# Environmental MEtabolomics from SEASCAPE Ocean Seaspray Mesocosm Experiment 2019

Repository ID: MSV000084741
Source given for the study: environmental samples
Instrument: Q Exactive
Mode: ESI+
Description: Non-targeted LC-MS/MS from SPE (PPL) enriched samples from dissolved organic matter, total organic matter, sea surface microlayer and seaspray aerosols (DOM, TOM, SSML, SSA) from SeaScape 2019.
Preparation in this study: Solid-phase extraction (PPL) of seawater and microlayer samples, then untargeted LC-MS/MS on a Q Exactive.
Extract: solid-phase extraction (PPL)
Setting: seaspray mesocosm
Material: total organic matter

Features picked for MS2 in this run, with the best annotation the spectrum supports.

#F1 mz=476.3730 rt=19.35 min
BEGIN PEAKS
Mz 81.0698 Int 14 C6H9+
Mz 82.0649 Int 58 C5H8N+
Mz 93.0697 Int 9 C7H9+
Mz 94.0650 Int 14 C6H8N+
Mz 95.0490 Int 13 C6H7O+
Mz 95.0853 Int 15 C7H11+
Mz 97.0647 Int 12 C6H9O+
Mz 105.0696 Int 12 C8H9+
Mz 107.0854 Int 9 C8H11+
Mz 109.1010 Int 13 C8H13+
Mz 112.0755 Int 11 C6H10NO+
Mz 119.0857 Int 16 C9H11+
Mz 131.0855 Int 10 C10H11+
Mz 133.1008 Int 17 C10H13+
Mz 148.1119 Int 9 C10H14N+
Mz 149.0954 Int 9 C10H13O+
Mz 150.1280 Int 12 C10H16N+
Mz 160.1118 Int 32 C11H14N+
Mz 161.0963 Int 31 C11H13O+
Mz 166.1225 Int 11 C10H16NO+
Mz 178.1226 Int 100 C11H16NO+
Mz 179.1256 Int 15
Mz 196.1332 Int 20 C11H18NO2+
Mz 263.2369 Int 13 C18H31O+
Mz 280.2637 Int 12 C18H34NO+
Mz 316.2996 Int 11 C22H38N+
Mz 344.2947 Int 20 C23H38NO+
Mz 345.2985 Int 8
END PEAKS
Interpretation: Best ion formula, uncertain: C29H50NO4+.

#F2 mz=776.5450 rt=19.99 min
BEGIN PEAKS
Mz 57.9747 Int 4
Mz 79.0539 Int 5 C6H7+
Mz 81.0699 Int 5 C6H9+
Mz 86.0962 Int 14
Mz 91.0542 Int 7 C7H7+
Mz 93.0699 Int 6 C7H9+
Mz 100.1119 Int 25 C6H14N+
Mz 104.1068 Int 40
Mz 105.0698 Int 7 C8H9+
Mz 107.0854 Int 7 C8H11+
Mz 109.1002 Int 4 C8H13+
Mz 124.9996 Int 9
Mz 132.1018 Int 10 C6H14NO2+
Mz 135.1166 Int 5 C10H15+
Mz 144.1021 Int 25 C7H14NO2+
Mz 162.1124 Int 9 C7H16NO3+
Mz 184.0733 Int 100
Mz 236.1496 Int 9 C10H22NO5+
Mz 237.1492 Int 8 C14H21O3+
Mz 448.3141 Int 14
Mz 466.3185 Int 24
Mz 528.3810 Int 8
Mz 546.3954 Int 19 C36H52NO3+
Mz 636.3403 Int 6
END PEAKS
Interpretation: DGTS 38:10, C48H73NO7, [M+H]+; DGTS or DGTA betaine lipid by its class-specific fragments. Only the total of carbons and double bonds is known.

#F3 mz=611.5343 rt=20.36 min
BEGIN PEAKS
Mz 70.0649 Int 30 C4H8N+
Mz 115.0864 Int 100 C5H11N2O+
Mz 116.0704 Int 13 C5H10NO2+
Mz 116.0897 Int 6
Mz 133.0968 Int 5 C5H13N2O2+
Mz 333.2900 Int 7 C21H37N2O+
Mz 351.3000 Int 8 C21H39N2O2+
Mz 352.2825 Int 12
Mz 369.3101 Int 5 C21H41N2O3+
END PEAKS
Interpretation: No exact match. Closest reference: a known compound, CCCCCCCCCCCCCCC(=O)OC(CCCCCCC)CCCCCCC(=O)NC(CCCN)C(=O)O ([M+H]+ 597.5201), shifted by +14.0157 (+CH2). So [M+H]+ of C36H70N2O5. Treat the relationship as a lead only.

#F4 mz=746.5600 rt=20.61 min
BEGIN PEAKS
Mz 86.0962 Int 5 C5H12N+
Mz 100.1119 Int 6 C6H14N+
Mz 104.1068 Int 100 C5H14NO+
Mz 132.1018 Int 33 C6H14NO2+
Mz 144.1017 Int 5 C7H14NO2+
Mz 178.1071 Int 5 C7H16NO4+
Mz 184.0732 Int 8
Mz 460.3619 Int 5 C25H50NO6+
Mz 461.3664 Int 7
END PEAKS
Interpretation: Ion C44H76NO8+, likely [M+H]+ of C44H75NO8; structure open. Likely class: Glycerolipids.

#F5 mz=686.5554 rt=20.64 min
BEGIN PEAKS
Mz 57.0697 Int 12 C4H9+
Mz 67.0542 Int 5 C5H7+
Mz 69.0697 Int 8 C5H9+
Mz 71.0853 Int 21 C5H11+
Mz 72.0806 Int 16 C4H10N+
Mz 81.0696 Int 13 C6H9+
Mz 83.0856 Int 5 C6H11+
Mz 85.1010 Int 19 C6H13+
Mz 95.0854 Int 31 C7H11+
Mz 97.1010 Int 9 C7H13+
Mz 104.1068 Int 77 C5H14NO+
Mz 109.1010 Int 21 C8H13+
Mz 111.1164 Int 10 C8H15+
Mz 123.1167 Int 12 C9H15+
Mz 132.1023 Int 5 C6H14NO2+
Mz 137.1326 Int 8 C10H17+
Mz 160.0970 Int 17 C7H14NO3+
Mz 192.1228 Int 51 C8H18NO4+
Mz 193.1272 Int 6
Mz 211.2055 Int 25 C14H27O+
Mz 232.1550 Int 6 C11H22NO4+
Mz 255.2319 Int 15 C16H31O2+
Mz 458.2946 Int 8
Mz 458.3473 Int 100 C25H48NO6+
Mz 459.3512 Int 28
Mz 495.4403 Int 42 C31H59O4+
Mz 496.4441 Int 16
Mz 598.5622 Int 9
END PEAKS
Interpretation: Ion formula C39H76NO8+; adduct and structure open.

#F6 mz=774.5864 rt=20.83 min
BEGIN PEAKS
Mz 86.0962 Int 4 C5H12N+
Mz 104.1068 Int 100 C5H14NO+
Mz 105.1101 Int 12
Mz 132.1018 Int 33 C6H14NO2+
Mz 133.1054 Int 5
Mz 178.1074 Int 5 C7H16NO4+
END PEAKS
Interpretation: Best ion formula, uncertain: C46H80NO8+.

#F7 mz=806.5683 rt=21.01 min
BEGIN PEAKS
Mz 86.0962 Int 27 C5H12N+
Mz 98.9839 Int 5 H4O4P+
Mz 104.1066 Int 7 C5H14NO+
Mz 125.0001 Int 19 C2H6O4P+
Mz 184.0731 Int 100 C5H15NO4P+
END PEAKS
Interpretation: Lipid: PC 38:6 (C46H80NO8P, [M+H]+). Only the total of carbons and double bonds is known.

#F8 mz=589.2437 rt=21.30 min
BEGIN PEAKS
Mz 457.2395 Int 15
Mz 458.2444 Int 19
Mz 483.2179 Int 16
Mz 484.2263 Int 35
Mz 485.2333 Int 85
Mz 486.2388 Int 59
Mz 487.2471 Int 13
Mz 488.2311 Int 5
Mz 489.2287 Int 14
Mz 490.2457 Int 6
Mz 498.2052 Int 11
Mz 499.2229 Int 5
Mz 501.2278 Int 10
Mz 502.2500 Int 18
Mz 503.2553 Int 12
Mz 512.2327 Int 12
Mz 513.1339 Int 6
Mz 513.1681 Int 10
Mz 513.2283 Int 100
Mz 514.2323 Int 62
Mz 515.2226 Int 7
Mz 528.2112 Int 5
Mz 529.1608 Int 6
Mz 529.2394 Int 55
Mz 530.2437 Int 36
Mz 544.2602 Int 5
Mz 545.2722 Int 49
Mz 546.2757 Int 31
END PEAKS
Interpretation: No annotation.

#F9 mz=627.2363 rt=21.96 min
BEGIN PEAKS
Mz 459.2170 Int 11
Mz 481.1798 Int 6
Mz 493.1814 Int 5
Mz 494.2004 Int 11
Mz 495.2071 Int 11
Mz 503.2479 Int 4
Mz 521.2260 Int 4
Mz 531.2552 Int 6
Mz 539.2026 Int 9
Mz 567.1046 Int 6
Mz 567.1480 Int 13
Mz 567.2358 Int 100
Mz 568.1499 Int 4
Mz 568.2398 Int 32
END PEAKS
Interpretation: No annotation.

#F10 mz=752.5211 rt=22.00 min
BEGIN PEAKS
Mz 86.0962 Int 21 C5H12N+
Mz 124.9997 Int 14 C2H6O4P+
Mz 184.0733 Int 100 C5H15NO4P+
END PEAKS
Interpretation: [M+H]+ of PC 34:5, C42H74NO8P (rule-based lipid annotation).

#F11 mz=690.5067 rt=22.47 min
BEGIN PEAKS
Mz 67.0542 Int 4 C5H7+
Mz 69.0699 Int 5 C5H9+
Mz 71.0855 Int 7 C5H11+
Mz 81.0697 Int 12 C6H9+
Mz 83.0852 Int 9 C6H11+
Mz 85.1012 Int 6 C6H13+
Mz 86.0963 Int 11 C5H12N+
Mz 95.0853 Int 17 C7H11+
Mz 97.1011 Int 8 C7H13+
Mz 109.1010 Int 10 C8H13+
Mz 111.1173 Int 5 C8H15+
Mz 121.1012 Int 11 C9H13+
Mz 123.1170 Int 6 C9H15+
Mz 124.9999 Int 8 C2H6O4P+
Mz 135.1167 Int 9 C10H15+
Mz 184.0734 Int 100 C5H15NO4P+
Mz 237.2216 Int 4 C16H29O+
Mz 280.2640 Int 9 C18H34NO+
Mz 549.5042 Int 8
END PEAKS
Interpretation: Fragments are those of a phosphatidylcholine. Mass fits PC 29:1, C37H72NO8P, as [M+H]+. Only the total of carbons and double bonds is known.

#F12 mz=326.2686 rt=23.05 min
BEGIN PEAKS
Mz 55.0537 Int 5 C4H7+
Mz 67.0541 Int 11 C5H7+
Mz 69.0696 Int 18 C5H9+
Mz 76.0391 Int 100 C2H6NO2+
Mz 79.0540 Int 5 C6H7+
Mz 81.0697 Int 27 C6H9+
Mz 83.0853 Int 27 C6H11+
Mz 93.0700 Int 11 C7H9+
Mz 95.0852 Int 32 C7H11+
Mz 97.0647 Int 14 C6H9O+
Mz 97.1010 Int 29 C7H13+
Mz 107.0853 Int 16 C8H11+
Mz 109.1009 Int 22 C8H13+
Mz 111.0801 Int 6 C7H11O+
Mz 111.1168 Int 17 C8H15+
Mz 121.1011 Int 48 C9H13+
Mz 123.1167 Int 13 C9H15+
Mz 135.1168 Int 42 C10H15+
Mz 137.1327 Int 8 C10H17+
Mz 149.1324 Int 25 C11H17+
Mz 151.1477 Int 7 C11H19+
Mz 163.1482 Int 10 C12H19+
Mz 177.1633 Int 7 C13H21+
Mz 233.0365 Int 5
Mz 233.2262 Int 25 C17H29+ (C2H7NO3 lost)
Mz 251.2364 Int 10 C17H31O+ (C2H5NO2 lost)
Mz 280.2644 Int 10
Mz 326.2694 Int 10 C19H36NO3+ (precursor)
END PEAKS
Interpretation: Ion formula C19H36NO3+; adduct and structure open. Likely class: Carboxylic acids and derivatives.

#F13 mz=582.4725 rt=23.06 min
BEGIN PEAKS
Mz 67.0538 Int 6 C5H7+
Mz 69.0697 Int 14 C5H9+
Mz 76.0392 Int 100 C2H6NO2+
Mz 79.0539 Int 6 C6H7+
Mz 81.0698 Int 24 C6H9+
Mz 83.0855 Int 23 C6H11+
Mz 93.0695 Int 9 C7H9+
Mz 95.0855 Int 27 C7H11+
Mz 97.0646 Int 10 C6H9O+
Mz 97.1012 Int 24 C7H13+
Mz 107.0857 Int 11 C8H11+
Mz 109.1011 Int 16 C8H13+
Mz 111.1168 Int 12 C8H15+
Mz 112.0755 Int 4 C6H10NO+
Mz 121.1012 Int 32 C9H13+
Mz 123.1166 Int 10 C9H15+
Mz 125.1317 Int 6 C9H17+
Mz 135.1169 Int 35 C10H15+
Mz 137.1323 Int 8 C10H17+
Mz 149.1326 Int 22 C11H17+
Mz 151.1476 Int 5 C11H19+
Mz 163.1483 Int 10 C12H19+
Mz 177.1628 Int 9 C13H21+
Mz 233.2267 Int 31 C17H29+
Mz 251.2379 Int 12
Mz 262.2530 Int 9 C18H32N+
Mz 280.2634 Int 7 C18H34NO+
Mz 326.2683 Int 18 C19H36NO3+
END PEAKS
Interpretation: Ion C34H64NO6+, likely [M+H]+ of C34H63NO6; structure open. Likely class: Carboxylic acids and derivatives.

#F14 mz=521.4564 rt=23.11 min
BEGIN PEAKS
Mz 55.0538 Int 8 C4H7+
Mz 57.0697 Int 27 C4H9+
Mz 67.0540 Int 29 C5H7+
Mz 69.0697 Int 47 C5H9+
Mz 71.0854 Int 43 C5H11+
Mz 79.0541 Int 13 C6H7+
Mz 81.0697 Int 64 C6H9+
Mz 83.0854 Int 38 C6H11+
Mz 85.1011 Int 32 C6H13+
Mz 93.0693 Int 22 C7H9+
Mz 95.0854 Int 100 C7H11+
Mz 97.1009 Int 42 C7H13+
Mz 107.0853 Int 20 C8H11+
Mz 109.1010 Int 54 C8H13+
Mz 111.1166 Int 19 C8H15+
Mz 121.1012 Int 42 C9H13+
Mz 123.1167 Int 31 C9H15+
Mz 135.1168 Int 42 C10H15+
Mz 137.1325 Int 12 C10H17+
Mz 141.1493 Int 5
Mz 149.1332 Int 18 C11H17+
Mz 197.0618 Int 5
Mz 199.0477 Int 5
Mz 211.2054 Int 8 C14H27O+
Mz 219.2098 Int 9 C16H27+
Mz 264.2699 Int 26
Mz 265.2720 Int 26
Mz 388.8800 Int 5
END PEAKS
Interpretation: Ion C33H61O4+, likely [M+H-H2O]+ of C33H62O5; structure open. Likely class: Glycerolipids.

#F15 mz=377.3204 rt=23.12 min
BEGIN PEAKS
Mz 57.0698 Int 8 C4H9+
Mz 69.0698 Int 94 C5H9+
Mz 81.0697 Int 26 C6H9+
Mz 83.0854 Int 33 C6H11+
Mz 95.0856 Int 9 C7H11+
Mz 107.0854 Int 9 C8H11+
Mz 109.1012 Int 12 C8H13+
Mz 121.1009 Int 8 C9H13+
Mz 125.1323 Int 9 C9H17+
Mz 157.1016 Int 18 C12H13+
Mz 183.1167 Int 25 C14H15+
Mz 185.1329 Int 10 C14H17+
Mz 197.1326 Int 13 C15H17+
Mz 199.1480 Int 16 C15H19+
Mz 211.1485 Int 16 C16H19+
Mz 213.1642 Int 15 C16H21+
Mz 223.1472 Int 9 C17H19+
Mz 225.1644 Int 17 C17H21+
Mz 237.1649 Int 13
Mz 251.1797 Int 41 C19H23+
Mz 252.1877 Int 40 C19H24+•
Mz 253.1953 Int 24 C19H25+
Mz 269.2272 Int 9
Mz 283.2418 Int 8 C21H31+ (C7H10 lost)
Mz 293.2270 Int 31 C22H29+ (C6H12 lost)
Mz 297.2553 Int 8
Mz 307.2429 Int 13
Mz 377.3207 Int 100 C28H41+ (precursor)
END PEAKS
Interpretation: Ion formula C28H41+; adduct and structure open. Likely class: Steroids and steroid derivatives.

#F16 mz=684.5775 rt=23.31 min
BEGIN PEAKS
Mz 144.1022 Int 12 C7H14NO2+
Mz 236.1495 Int 85 C10H22NO5+
Mz 442.3527 Int 30 C25H48NO5+
Mz 460.3636 Int 100 C25H50NO6+
Mz 684.5788 Int 6 C40H78NO7+ (precursor)
END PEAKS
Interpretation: [M+H]+ of DGTS 30:0, C40H77NO7 (rule-based lipid annotation).

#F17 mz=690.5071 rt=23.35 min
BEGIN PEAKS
Mz 67.0541 Int 4 C5H7+
Mz 69.0698 Int 8 C5H9+
Mz 71.0856 Int 7 C5H11+
Mz 72.0810 Int 7 C4H10N+
Mz 81.0697 Int 11 C6H9+
Mz 83.0855 Int 7 C6H11+
Mz 86.0961 Int 15 C5H12N+
Mz 95.0852 Int 13 C7H11+
Mz 97.1014 Int 6 C7H13+
Mz 109.1011 Int 9 C8H13+
Mz 121.1015 Int 7 C9H13+
Mz 123.1170 Int 9 C9H15+
Mz 125.0002 Int 8 C2H6O4P+
Mz 135.1171 Int 7 C10H15+
Mz 137.1327 Int 5 C10H17+
Mz 170.0582 Int 5 C4H13NO4P+
Mz 184.0734 Int 100 C5H15NO4P+
Mz 237.2214 Int 4 C16H29O+
Mz 280.2664 Int 4
Mz 450.3128 Int 5
Mz 521.4718 Int 5
Mz 549.5063 Int 4
END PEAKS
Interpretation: PC 29:1, C37H72NO8P, [M+H]+; phosphatidylcholine by its class-specific fragments. Only the total of carbons and double bonds is known.

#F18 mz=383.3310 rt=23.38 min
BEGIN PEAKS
Mz 69.0697 Int 100 C5H9+
Mz 81.0701 Int 8 C6H9+
Mz 95.0858 Int 4 C7H11+
Mz 97.0646 Int 77 C6H9O+
Mz 109.0646 Int 73 C7H9O+
Mz 111.1167 Int 69 C8H15+
Mz 123.0804 Int 4 C8H11O+
Mz 271.2073 Int 7
Mz 383.3361 Int 20
END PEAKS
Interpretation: Ion C27H43O+, likely [M+H]+ of C27H42O; structure open. Likely class: Steroids and steroid derivatives.
Chance of each structure for C27H42O [M+H]+: CC(C)CC=CC(C)C1CCC2C3CCC4=CC(=O)CCC4(C)C3CCC12C, p=26% | CCC(C)C=CC(C)C1CCC2C3CCC4=CC(=O)CCC4(C)C3CCC12C, p=18% | something else, p=56%

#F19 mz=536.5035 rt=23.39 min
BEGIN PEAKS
Mz 238.2531 Int 23 C16H32N+
Mz 250.2531 Int 100 C17H32N+
Mz 251.2565 Int 16
Mz 268.2637 Int 13 C17H34NO+
END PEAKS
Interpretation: Ion formula C34H66NO3+; adduct and structure open. Likely class: Sphingolipids.

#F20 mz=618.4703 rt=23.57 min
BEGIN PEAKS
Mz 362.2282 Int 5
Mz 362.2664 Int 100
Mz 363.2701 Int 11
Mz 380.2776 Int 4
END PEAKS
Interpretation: Unassigned.
